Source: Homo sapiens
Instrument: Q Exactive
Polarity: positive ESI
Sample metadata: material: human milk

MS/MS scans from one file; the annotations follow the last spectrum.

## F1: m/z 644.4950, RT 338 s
strong (>30%): 89.0599 [C4H9O2+] 133.0860 [C6H13O3+]
medium (5-30%): 87.0442 [C4H7O2+] 134.0892 177.1123 [C8H17O4+]
weak (<5%): 73.0652 90.0631
## F2: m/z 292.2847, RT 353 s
strong (>30%): 57.0704 [C4H9+] 89.0598 107.0704 [C4H11O3+ (C12H27N lost)]
medium (5-30%): 71.0859 [C5H11+] 85.1013 [C6H13+] 90.0632 100.0756 257.2265 275.2578 [C16H35O3+ (NH3 lost)] 282.7493
## F3: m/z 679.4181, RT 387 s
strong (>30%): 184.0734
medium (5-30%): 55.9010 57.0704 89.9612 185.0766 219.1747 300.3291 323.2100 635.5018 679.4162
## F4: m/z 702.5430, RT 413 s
strong (>30%): 184.0734 [C5H15NO4P+]
medium (5-30%): 69.0703 [C5H9+] 81.0701 [C6H9+] 83.0857 [C6H11+] 86.0966 [C5H12N+] 95.0856 [C7H11+] 109.1012 [C8H13+] 121.1011 [C9H13+] 339.2899 [C21H39O3+] 340.2934
## F5: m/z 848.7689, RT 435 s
strong (>30%): 57.0704 [C4H9+] 67.0546 [C5H7+] 69.0702 [C5H9+] 71.0859 [C5H11+] 81.0701 [C6H9+] 83.0857 [C6H11+] 95.0856 [C7H11+] 97.1013 [C7H13+] 109.1013 [C8H13+] 549.4878 [C35H65O4+]
## F6: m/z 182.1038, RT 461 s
strong (>30%): 83.0241 [C3H3N2O+ (C4H9N3 lost)] 100.0506 [C3H6N3O+ (C4H6N2 lost)]
medium (5-30%): 55.0422 67.0294 [C3H3N2+ (C4H9N3O lost)] 97.0761 [C5H9N2+ (C2H3N3O lost)] 99.0553 [C4H7N2O+ (C3H5N3 lost)] 138.1025 139.1229 164.1183 165.0772 [C7H9N4O+ (NH3 lost)]

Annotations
F1 (644.4950): Likely formula C32H66O11 ([M+NH4]+, ion C32H70NO11+). Class: Organooxygen compounds.
Structure candidates for C32H66O11 [M+NH4]+, most likely first: 0.37 CCCCCCCCCCCCOCCOCCOCCOCCOCCOCCOCCOCCOCCOCCO; 0.06 CC(C)CC(C)CC(CC(C)C)OCCOCCOCCOCCOCCOCCOCCOCCOCCOCCO; 0.04 CCCCCCCCCCC(C)OCCOCCOCCOCCOCCOCCOCCOCCOCCOCCO (in silico); 0.53 none of these
F2 (292.2847): Ion formula C16H38NO3+; adduct and structure open. Class: Organooxygen compounds. (p = 0.98)
F3 (679.4181): No confident match or formula.
F4 (702.5430): Ion formula C39H77NO7P+; adduct and structure open. Class: Glycerophospholipids.
F5 (848.7689): Ion formula probably C53H102NO6+.
F6 (182.1038): Likely formula C7H11N5O ([M+H]+, ion C7H12N5O+).
